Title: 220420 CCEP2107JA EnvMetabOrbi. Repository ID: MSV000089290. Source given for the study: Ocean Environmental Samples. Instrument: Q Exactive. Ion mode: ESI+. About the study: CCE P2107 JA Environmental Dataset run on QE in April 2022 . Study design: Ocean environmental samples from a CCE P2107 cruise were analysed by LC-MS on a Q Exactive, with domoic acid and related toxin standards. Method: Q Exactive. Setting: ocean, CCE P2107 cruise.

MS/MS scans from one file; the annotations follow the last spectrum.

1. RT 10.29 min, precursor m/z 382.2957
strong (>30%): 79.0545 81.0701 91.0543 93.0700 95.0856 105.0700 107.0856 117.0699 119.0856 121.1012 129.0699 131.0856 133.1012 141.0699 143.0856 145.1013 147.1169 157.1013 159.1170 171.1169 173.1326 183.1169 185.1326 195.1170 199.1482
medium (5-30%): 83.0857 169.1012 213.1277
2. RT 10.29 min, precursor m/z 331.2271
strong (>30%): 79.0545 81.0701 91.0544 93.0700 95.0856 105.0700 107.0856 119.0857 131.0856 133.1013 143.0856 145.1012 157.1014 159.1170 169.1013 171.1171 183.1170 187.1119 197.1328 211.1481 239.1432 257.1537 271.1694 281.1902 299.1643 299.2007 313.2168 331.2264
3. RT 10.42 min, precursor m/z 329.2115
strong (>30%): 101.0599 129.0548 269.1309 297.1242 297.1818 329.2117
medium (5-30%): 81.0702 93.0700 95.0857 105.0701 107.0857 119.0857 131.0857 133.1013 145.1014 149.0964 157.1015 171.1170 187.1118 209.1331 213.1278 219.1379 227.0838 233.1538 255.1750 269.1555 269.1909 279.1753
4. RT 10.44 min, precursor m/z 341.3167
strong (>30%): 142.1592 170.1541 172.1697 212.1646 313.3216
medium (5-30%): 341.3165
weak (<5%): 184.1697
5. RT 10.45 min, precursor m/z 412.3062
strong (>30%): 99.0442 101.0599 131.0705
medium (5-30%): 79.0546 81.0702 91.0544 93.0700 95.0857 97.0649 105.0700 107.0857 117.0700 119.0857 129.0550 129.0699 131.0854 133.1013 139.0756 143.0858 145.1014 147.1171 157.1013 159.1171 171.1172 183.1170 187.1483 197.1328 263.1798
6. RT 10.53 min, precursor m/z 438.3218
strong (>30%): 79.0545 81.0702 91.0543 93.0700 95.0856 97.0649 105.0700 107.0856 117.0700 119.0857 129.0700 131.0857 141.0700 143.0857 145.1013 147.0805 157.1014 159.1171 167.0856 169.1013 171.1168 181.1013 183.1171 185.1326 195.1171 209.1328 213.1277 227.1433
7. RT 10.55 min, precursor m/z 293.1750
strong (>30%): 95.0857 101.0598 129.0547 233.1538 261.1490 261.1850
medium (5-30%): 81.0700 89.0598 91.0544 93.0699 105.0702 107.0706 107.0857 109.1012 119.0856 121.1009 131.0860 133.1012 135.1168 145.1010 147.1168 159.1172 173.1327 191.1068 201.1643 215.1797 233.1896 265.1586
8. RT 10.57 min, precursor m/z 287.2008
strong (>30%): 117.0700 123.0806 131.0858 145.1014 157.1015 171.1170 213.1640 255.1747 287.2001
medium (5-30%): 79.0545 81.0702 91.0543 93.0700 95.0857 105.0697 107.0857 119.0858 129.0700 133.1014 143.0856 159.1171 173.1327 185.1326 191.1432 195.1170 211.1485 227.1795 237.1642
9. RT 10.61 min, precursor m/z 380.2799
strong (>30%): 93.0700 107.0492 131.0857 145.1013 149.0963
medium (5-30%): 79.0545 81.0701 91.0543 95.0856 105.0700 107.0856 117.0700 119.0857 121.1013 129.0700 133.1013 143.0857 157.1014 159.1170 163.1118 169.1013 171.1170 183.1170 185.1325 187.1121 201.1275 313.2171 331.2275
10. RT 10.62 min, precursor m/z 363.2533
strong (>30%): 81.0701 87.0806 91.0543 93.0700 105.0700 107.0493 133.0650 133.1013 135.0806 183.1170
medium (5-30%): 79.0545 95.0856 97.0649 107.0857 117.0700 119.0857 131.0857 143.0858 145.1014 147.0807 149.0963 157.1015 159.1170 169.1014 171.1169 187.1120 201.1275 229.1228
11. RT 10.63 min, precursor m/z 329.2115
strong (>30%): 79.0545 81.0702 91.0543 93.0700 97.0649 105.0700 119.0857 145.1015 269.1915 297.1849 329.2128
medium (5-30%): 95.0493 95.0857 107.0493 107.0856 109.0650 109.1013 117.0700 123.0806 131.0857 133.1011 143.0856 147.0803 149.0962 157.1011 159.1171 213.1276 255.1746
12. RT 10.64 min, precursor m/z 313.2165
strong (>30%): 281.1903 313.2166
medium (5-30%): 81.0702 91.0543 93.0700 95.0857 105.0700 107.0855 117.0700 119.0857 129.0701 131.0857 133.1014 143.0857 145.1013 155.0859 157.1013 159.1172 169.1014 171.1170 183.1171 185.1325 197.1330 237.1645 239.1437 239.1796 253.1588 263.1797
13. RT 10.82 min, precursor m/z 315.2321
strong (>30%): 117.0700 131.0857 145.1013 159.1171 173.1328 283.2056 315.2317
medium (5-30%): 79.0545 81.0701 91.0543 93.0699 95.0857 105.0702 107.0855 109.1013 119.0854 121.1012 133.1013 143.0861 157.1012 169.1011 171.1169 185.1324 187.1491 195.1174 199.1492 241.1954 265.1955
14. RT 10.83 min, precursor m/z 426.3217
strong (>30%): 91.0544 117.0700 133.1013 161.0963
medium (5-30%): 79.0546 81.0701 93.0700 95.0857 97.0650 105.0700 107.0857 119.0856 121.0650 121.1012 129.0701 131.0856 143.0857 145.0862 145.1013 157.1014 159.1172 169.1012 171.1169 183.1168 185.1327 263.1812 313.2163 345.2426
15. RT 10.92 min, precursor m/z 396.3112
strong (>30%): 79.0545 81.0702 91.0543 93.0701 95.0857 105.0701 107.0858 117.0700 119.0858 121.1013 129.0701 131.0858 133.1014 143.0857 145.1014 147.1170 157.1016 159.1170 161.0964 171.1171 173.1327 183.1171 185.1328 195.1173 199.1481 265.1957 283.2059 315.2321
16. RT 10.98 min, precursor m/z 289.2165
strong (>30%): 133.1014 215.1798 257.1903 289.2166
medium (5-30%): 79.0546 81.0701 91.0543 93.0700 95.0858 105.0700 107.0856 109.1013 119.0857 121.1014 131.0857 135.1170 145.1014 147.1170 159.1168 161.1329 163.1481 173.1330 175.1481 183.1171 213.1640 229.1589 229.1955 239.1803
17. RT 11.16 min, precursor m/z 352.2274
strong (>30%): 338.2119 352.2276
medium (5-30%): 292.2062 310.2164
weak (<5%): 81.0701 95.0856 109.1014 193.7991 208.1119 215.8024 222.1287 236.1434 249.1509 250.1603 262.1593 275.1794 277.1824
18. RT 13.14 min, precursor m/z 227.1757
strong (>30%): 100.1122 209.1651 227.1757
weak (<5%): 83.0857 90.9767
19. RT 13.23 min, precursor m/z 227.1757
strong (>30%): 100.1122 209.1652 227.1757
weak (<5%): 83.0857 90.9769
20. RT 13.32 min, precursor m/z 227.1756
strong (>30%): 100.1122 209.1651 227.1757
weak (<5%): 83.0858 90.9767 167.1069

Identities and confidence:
1 (382.2957): Ion formula C22H40NO4+; adduct and structure open.
Peaks:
- m/z 199.1482 C15H19+
- m/z 195.1170 C15H15+
- m/z 185.1326 C14H17+
- m/z 183.1169 C14H15+
- m/z 173.1326 C13H17+
- m/z 171.1169 C13H15+
- m/z 169.1012 C13H13+
- m/z 159.1170 C12H15+
- m/z 157.1013 C12H13+
- m/z 147.1169 C11H15+
- m/z 145.1013 C11H13+
- m/z 143.0856 C11H11+
- m/z 141.0699 C11H9+
- m/z 133.1012 C10H13+
- m/z 131.0856 C10H11+
- m/z 129.0699 C10H9+
- m/z 121.1012 C9H13+
- m/z 119.0856 C9H11+
- m/z 117.0699 C9H9+
- m/z 107.0856 C8H11+
- m/z 105.0700 C8H9+
- m/z 95.0856 C7H11+
- m/z 93.0700 C7H9+
- m/z 91.0543 C7H7+
- m/z 83.0857 C6H11+
- m/z 81.0701 C6H9+
- m/z 79.0545 C6H7+
2 (331.2271): Ion formula C21H31O3+; adduct and structure open.
Peaks:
- m/z 331.2264 precursor
- m/z 313.2168 C21H29O2+ (H2O lost)
- m/z 299.2007 C20H27O2+ (CH4O lost)
- m/z 281.1902 C20H25O+ (CH6O2 lost)
- m/z 271.1694 C18H23O2+ (C3H8O lost)
- m/z 257.1537 C17H21O2+ (C4H10O lost)
- m/z 211.1481 C16H19+
- m/z 197.1328 C15H17+
- m/z 187.1119 C13H15O+
- m/z 183.1170 C14H15+
- m/z 171.1171 C13H15+
- m/z 169.1013 C13H13+
- m/z 159.1170 C12H15+
- m/z 157.1014 C12H13+
- m/z 145.1012 C11H13+
- m/z 143.0856 C11H11+
- m/z 133.1013 C10H13+
- m/z 131.0856 C10H11+
- m/z 119.0857 C9H11+
- m/z 107.0856 C8H11+
- m/z 105.0700 C8H9+
- m/z 95.0856 C7H11+
- m/z 93.0700 C7H9+
- m/z 91.0544 C7H7+
- m/z 81.0701 C6H9+
- m/z 79.0545 C6H7+
3 (329.2115): Ion formula C21H29O3+; adduct and structure open.
Peaks:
- m/z 329.2117 precursor
- m/z 279.1753 C20H23O+ (CH6O2 lost)
- m/z 269.1909 C19H25O+ (C2H4O2 lost)
- m/z 255.1750 C18H23O+ (C3H6O2 lost)
- m/z 233.1538 C15H21O2+ (C6H8O lost)
- m/z 219.1379 C14H19O2+
- m/z 213.1278 C15H17O+
- m/z 209.1331 C16H17+
- m/z 187.1118 C13H15O+
- m/z 171.1170 C13H15+
- m/z 157.1015 C12H13+
- m/z 149.0964 C10H13O+
- m/z 145.1014 C11H13+
- m/z 133.1013 C10H13+
- m/z 131.0857 C10H11+
- m/z 129.0548 C6H9O3+
- m/z 119.0857 C9H11+
- m/z 107.0857 C8H11+
- m/z 105.0701 C8H9+
- m/z 101.0599 C5H9O2+
- m/z 95.0857 C7H11+
- m/z 93.0700 C7H9+
- m/z 81.0702 C6H9+
4 (341.3167): Ion C20H41N2O2+, likely [M+H]+ of C20H40N2O2; structure open.
Peaks:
- m/z 341.3165 precursor
- m/z 313.3216 C19H41N2O+ (CO lost)
- m/z 212.1646 C12H22NO2+
- m/z 184.1697 C11H22NO+
- m/z 172.1697 C10H22NO+
- m/z 170.1541 C10H20NO+
- m/z 142.1592 C9H20N+
5 (412.3062): Ion formula C23H42NO5+; adduct and structure open.
Peaks:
- m/z 197.1328 C15H17+
- m/z 187.1483 C14H19+
- m/z 183.1170 C14H15+
- m/z 171.1172 C13H15+
- m/z 159.1171 C12H15+
- m/z 157.1013 C12H13+
- m/z 147.1171 C11H15+
- m/z 145.1014 C11H13+
- m/z 143.0858 C11H11+
- m/z 139.0756 C8H11O2+
- m/z 133.1013 C10H13+
- m/z 131.0854 C10H11+
- m/z 131.0705 C6H11O3+
- m/z 129.0699 C10H9+
- m/z 129.0550 C6H9O3+
- m/z 119.0857 C9H11+
- m/z 117.0700 C9H9+
- m/z 107.0857 C8H11+
- m/z 105.0700 C8H9+
- m/z 101.0599 C5H9O2+
- m/z 99.0442 C5H7O2+
- m/z 97.0649 C6H9O+
- m/z 95.0857 C7H11+
- m/z 93.0700 C7H9+
- m/z 91.0544 C7H7+
- m/z 81.0702 C6H9+
- m/z 79.0546 C6H7+
6 (438.3218): Ion formula C25H44NO5+; adduct and structure open.
Peaks:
- m/z 227.1433 C16H19O+
- m/z 213.1277 C15H17O+
- m/z 209.1328 C16H17+
- m/z 195.1171 C15H15+
- m/z 185.1326 C14H17+
- m/z 183.1171 C14H15+
- m/z 181.1013 C14H13+
- m/z 171.1168 C13H15+
- m/z 169.1013 C13H13+
- m/z 167.0856 C13H11+
- m/z 159.1171 C12H15+
- m/z 157.1014 C12H13+
- m/z 147.0805 C10H11O+
- m/z 145.1013 C11H13+
- m/z 143.0857 C11H11+
- m/z 141.0700 C11H9+
- m/z 131.0857 C10H11+
- m/z 129.0700 C10H9+
- m/z 119.0857 C9H11+
- m/z 117.0700 C9H9+
- m/z 107.0856 C8H11+
- m/z 105.0700 C8H9+
- m/z 97.0649 C6H9O+
- m/z 95.0856 C7H11+
- m/z 93.0700 C7H9+
- m/z 91.0543 C7H7+
- m/z 81.0702 C6H9+
- m/z 79.0545 C6H7+
7 (293.1750): Ion C17H25O4+, likely [M+H]+ of C17H24O4; structure open.
Ranked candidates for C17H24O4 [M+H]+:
- COC(=O)CCCC(=O)c1cc(C(C)C)c(OC)cc1C, p=11%
- methyl 5-(4-ethoxy-2,3,6-trimethylphenyl)-5-oxopentanoate, CCOc1cc(C)c(C(=O)CCCC(=O)OC)c(C)c1C, p=6%
- other, p=83%
Peaks:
- m/z 261.1490 C16H21O3+ (CH4O lost)
- m/z 233.1538 C15H21O2+ (C2H4O2 lost)
- m/z 215.1797 C16H23+ (CH2O4 lost)
- m/z 201.1643 C15H21+ (C2H4O4 lost)
- m/z 191.1068 C12H15O2+
- m/z 173.1327 C13H17+
- m/z 159.1172 C12H15+
- m/z 147.1168 C11H15+
- m/z 145.1010 C11H13+
- m/z 135.1168 C10H15+
- m/z 133.1012 C10H13+
- m/z 131.0860 C10H11+
- m/z 129.0547 C6H9O3+
- m/z 121.1009 C9H13+
- m/z 119.0856 C9H11+
- m/z 109.1012 C8H13+
- m/z 107.0857 C8H11+
- m/z 107.0706 C4H11O3+
- m/z 105.0702 C8H9+
- m/z 101.0598 C5H9O2+
- m/z 95.0857 C7H11+
- m/z 93.0699 C7H9+
- m/z 91.0544 C7H7+
- m/z 81.0700 C6H9+
8 (287.2008): Ion formula C19H27O2+; adduct and structure open.
Peaks:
- m/z 287.2001 precursor
- m/z 255.1747 C18H23O+ (CH4O lost)
- m/z 237.1642 C18H21+ (CH6O2 lost)
- m/z 227.1795 C17H23+ (C2H4O2 lost)
- m/z 213.1640 C16H21+ (C3H6O2 lost)
- m/z 211.1485 C16H19+ (C3H8O2 lost)
- m/z 191.1432 C13H19O+ (C6H8O lost)
- m/z 185.1326 C14H17+
- m/z 173.1327 C13H17+
- m/z 171.1170 C13H15+
- m/z 159.1171 C12H15+
- m/z 157.1015 C12H13+
- m/z 145.1014 C11H13+
- m/z 143.0856 C11H11+
- m/z 133.1014 C10H13+
- m/z 131.0858 C10H11+
- m/z 129.0700 C10H9+
- m/z 123.0806 C8H11O+
- m/z 119.0858 C9H11+
- m/z 117.0700 C9H9+
- m/z 107.0857 C8H11+
- m/z 105.0697 C8H9+
- m/z 95.0857 C7H11+
- m/z 93.0700 C7H9+
- m/z 91.0543 C7H7+
- m/z 81.0702 C6H9+
- m/z 79.0545 C6H7+
9 (380.2799): Ion C22H38NO4+, likely [M+NH4]+ of C22H34O4; structure open.
Peaks:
- m/z 331.2275 C21H31O3+ (CH7NO lost)
- m/z 313.2171 C21H29O2+ (CH9NO2 lost)
- m/z 201.1275 C14H17O+
- m/z 187.1121 C13H15O+
- m/z 185.1325 C14H17+
- m/z 183.1170 C14H15+
- m/z 171.1170 C13H15+
- m/z 169.1013 C13H13+
- m/z 163.1118 C11H15O+
- m/z 159.1170 C12H15+
- m/z 157.1014 C12H13+
- m/z 149.0963 C10H13O+
- m/z 145.1013 C11H13+
- m/z 143.0857 C11H11+
- m/z 133.1013 C10H13+
- m/z 131.0857 C10H11+
- m/z 129.0700 C10H9+
- m/z 121.1013 C9H13+
- m/z 119.0857 C9H11+
- m/z 117.0700 C9H9+
- m/z 107.0856 C8H11+
- m/z 107.0492 C7H7O+
- m/z 105.0700 C8H9+
- m/z 95.0856 C7H11+
- m/z 93.0700 C7H9+
- m/z 91.0543 C7H7+
- m/z 81.0701 C6H9+
- m/z 79.0545 C6H7+
10 (363.2533): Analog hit: 7-hydroxy-1,4a-dimethyl-9-oxo-7-propan-2-yl-2,3,4,4b,5,6,10,10a-octahydrophenanthrene-1-carboxylic acid | CC(C)C1(O)C=C2C(=O)CC3C(C)(C(=O)O)CCCC3(C)C2CC1 | [M+H]+ | delta +28.0313 | +C2H4. Ion C22H35O4+, neutral C22H34O4. The link is tentative.
Peaks:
- m/z 187.1120 C13H15O+
- m/z 183.1170 C14H15+
- m/z 171.1169 C13H15+
- m/z 169.1014 C13H13+
- m/z 159.1170 C12H15+
- m/z 157.1015 C12H13+
- m/z 149.0963 C10H13O+
- m/z 147.0807 C10H11O+
- m/z 145.1014 C11H13+
- m/z 143.0858 C11H11+
- m/z 135.0806 C9H11O+
- m/z 133.1013 C10H13+
- m/z 131.0857 C10H11+
- m/z 119.0857 C9H11+
- m/z 117.0700 C9H9+
- m/z 107.0857 C8H11+
- m/z 107.0493 C7H7O+
- m/z 105.0700 C8H9+
- m/z 97.0649 C6H9O+
- m/z 95.0856 C7H11+
- m/z 93.0700 C7H9+
- m/z 91.0543 C7H7+
- m/z 87.0806 C5H11O+
- m/z 81.0701 C6H9+
- m/z 79.0545 C6H7+
11 (329.2115): Ion formula C21H29O3+; adduct and structure open.
Peaks:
- m/z 329.2128 precursor
- m/z 297.1849 C20H25O2+ (CH4O lost)
- m/z 255.1746 C18H23O+ (C3H6O2 lost)
- m/z 213.1276 C15H17O+
- m/z 159.1171 C12H15+
- m/z 157.1011 C12H13+
- m/z 149.0962 C10H13O+
- m/z 147.0803 C10H11O+
- m/z 145.1015 C11H13+
- m/z 143.0856 C11H11+
- m/z 133.1011 C10H13+
- m/z 131.0857 C10H11+
- m/z 123.0806 C8H11O+
- m/z 119.0857 C9H11+
- m/z 117.0700 C9H9+
- m/z 109.1013 C8H13+
- m/z 109.0650 C7H9O+
- m/z 107.0856 C8H11+
- m/z 107.0493 C7H7O+
- m/z 105.0700 C8H9+
- m/z 97.0649 C6H9O+
- m/z 95.0857 C7H11+
- m/z 95.0493 C6H7O+
- m/z 93.0700 C7H9+
- m/z 91.0543 C7H7+
- m/z 81.0702 C6H9+
- m/z 79.0545 C6H7+
12 (313.2165): Ion formula C21H29O2+; adduct and structure open.
Peaks:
- m/z 313.2166 precursor
- m/z 281.1903 C20H25O+ (CH4O lost)
- m/z 263.1797 C20H23+ (CH6O2 lost)
- m/z 253.1588 C18H21O+ (C3H8O lost)
- m/z 239.1796 C18H23+ (C3H6O2 lost)
- m/z 239.1437 C17H19O+ (C4H10O lost)
- m/z 237.1645 C18H21+ (C3H8O2 lost)
- m/z 197.1330 C15H17+
- m/z 185.1325 C14H17+
- m/z 183.1171 C14H15+
- m/z 171.1170 C13H15+
- m/z 169.1014 C13H13+
- m/z 159.1172 C12H15+
- m/z 157.1013 C12H13+
- m/z 155.0859 C12H11+
- m/z 145.1013 C11H13+
- m/z 143.0857 C11H11+
- m/z 133.1014 C10H13+
- m/z 131.0857 C10H11+
- m/z 129.0701 C10H9+
- m/z 119.0857 C9H11+
- m/z 117.0700 C9H9+
- m/z 107.0855 C8H11+
- m/z 105.0700 C8H9+
- m/z 95.0857 C7H11+
- m/z 93.0700 C7H9+
- m/z 91.0543 C7H7+
- m/z 81.0702 C6H9+
13 (315.2321): Ion formula C21H31O2+; adduct and structure open.
Peaks:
- m/z 315.2317 precursor
- m/z 283.2056 C20H27O+ (CH4O lost)
- m/z 265.1955 C20H25+ (CH6O2 lost)
- m/z 241.1954 C18H25+ (C3H6O2 lost)
- m/z 199.1492 C15H19+
- m/z 187.1491 C14H19+
- m/z 185.1324 C14H17+
- m/z 173.1328 C13H17+
- m/z 171.1169 C13H15+
- m/z 169.1011 C13H13+
- m/z 159.1171 C12H15+
- m/z 157.1012 C12H13+
- m/z 145.1013 C11H13+
- m/z 143.0861 C11H11+
- m/z 133.1013 C10H13+
- m/z 131.0857 C10H11+
- m/z 121.1012 C9H13+
- m/z 119.0854 C9H11+
- m/z 117.0700 C9H9+
- m/z 109.1013 C8H13+
- m/z 107.0855 C8H11+
- m/z 105.0702 C8H9+
- m/z 95.0857 C7H11+
- m/z 93.0699 C7H9+
- m/z 91.0543 C7H7+
- m/z 81.0701 C6H9+
- m/z 79.0545 C6H7+
14 (426.3217): Ion C24H44NO5+, likely [M+NH4]+ of C24H40O5; structure open.
Peaks:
- m/z 345.2426 C22H33O3+ (C2H11NO2 lost)
- m/z 313.2163 C21H29O2+
- m/z 185.1327 C14H17+
- m/z 183.1168 C14H15+
- m/z 171.1169 C13H15+
- m/z 169.1012 C13H13+
- m/z 161.0963 C11H13O+
- m/z 159.1172 C12H15+
- m/z 157.1014 C12H13+
- m/z 145.1013 C11H13+
- m/z 145.0862 C7H13O3+
- m/z 143.0857 C11H11+
- m/z 133.1013 C10H13+
- m/z 131.0856 C10H11+
- m/z 129.0701 C10H9+
- m/z 121.1012 C9H13+
- m/z 121.0650 C8H9O+
- m/z 119.0856 C9H11+
- m/z 117.0700 C9H9+
- m/z 107.0857 C8H11+
- m/z 105.0700 C8H9+
- m/z 97.0650 C6H9O+
- m/z 95.0857 C7H11+
- m/z 93.0700 C7H9+
- m/z 91.0544 C7H7+
- m/z 81.0701 C6H9+
- m/z 79.0546 C6H7+
15 (396.3112): Ion formula C23H42NO4+; adduct and structure open.
Peaks:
- m/z 315.2321 C21H31O2+ (C2H11NO2 lost)
- m/z 283.2059 C20H27O+
- m/z 265.1957 C20H25+
- m/z 199.1481 C15H19+
- m/z 195.1173 C15H15+
- m/z 185.1328 C14H17+
- m/z 183.1171 C14H15+
- m/z 173.1327 C13H17+
- m/z 171.1171 C13H15+
- m/z 161.0964 C11H13O+
- m/z 159.1170 C12H15+
- m/z 157.1016 C12H13+
- m/z 147.1170 C11H15+
- m/z 145.1014 C11H13+
- m/z 143.0857 C11H11+
- m/z 133.1014 C10H13+
- m/z 131.0858 C10H11+
- m/z 129.0701 C10H9+
- m/z 121.1013 C9H13+
- m/z 119.0858 C9H11+
- m/z 117.0700 C9H9+
- m/z 107.0858 C8H11+
- m/z 105.0701 C8H9+
- m/z 95.0857 C7H11+
- m/z 93.0701 C7H9+
- m/z 91.0543 C7H7+
- m/z 81.0702 C6H9+
- m/z 79.0545 C6H7+
16 (289.2165): Ion formula C19H29O2+; adduct and structure open.
Peaks:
- m/z 289.2166 precursor
- m/z 257.1903 C18H25O+ (CH4O lost)
- m/z 239.1803 C18H23+ (CH6O2 lost)
- m/z 229.1955 C17H25+ (C2H4O2 lost)
- m/z 229.1589 C16H21O+ (C3H8O lost)
- m/z 215.1798 C16H23+ (C3H6O2 lost)
- m/z 213.1640 C16H21+ (C3H8O2 lost)
- m/z 175.1481 C13H19+
- m/z 173.1330 C13H17+
- m/z 163.1481 C12H19+
- m/z 161.1329 C12H17+
- m/z 159.1168 C12H15+
- m/z 147.1170 C11H15+
- m/z 145.1014 C11H13+
- m/z 135.1170 C10H15+
- m/z 133.1014 C10H13+
- m/z 131.0857 C10H11+
- m/z 121.1014 C9H13+
- m/z 119.0857 C9H11+
- m/z 109.1013 C8H13+
- m/z 107.0856 C8H11+
- m/z 105.0700 C8H9+
- m/z 95.0858 C7H11+
- m/z 93.0700 C7H9+
- m/z 91.0543 C7H7+
- m/z 81.0701 C6H9+
- m/z 79.0546 C6H7+
17 (352.2274): Ion C23H30NO2+, likely [M+H]+ of C23H29NO2; structure open.
Peaks:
- m/z 352.2276 precursor
- m/z 338.2119 C22H28NO2+ (CH2 lost)
- m/z 310.2164 C21H28NO+ (C2H2O lost)
- m/z 292.2062 C21H26N+ (C2H4O2 lost)
- m/z 262.1593 C19H20N+ (C4H10O2 lost)
- m/z 236.1434 C17H18N+
- m/z 222.1287 C16H16N+
- m/z 109.1014 C8H13+
- m/z 95.0856 C7H11+
18 (227.1757): Ion formula C12H23N2O2+; adduct and structure open.
Peaks:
- m/z 227.1757 precursor
- m/z 209.1651 C12H21N2O+ (H2O lost)
- m/z 100.1122 C6H14N+
19 (227.1757): Ion formula C12H23N2O2+; adduct and structure open.
Peaks:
- m/z 227.1757 precursor
- m/z 209.1652 C12H21N2O+ (H2O lost)
- m/z 100.1122 C6H14N+
20 (227.1756): Ion formula C12H23N2O2+; adduct and structure open.
Peaks:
- m/z 227.1757 precursor
- m/z 209.1651 C12H21N2O+ (H2O lost)
- m/z 100.1122 C6H14N+
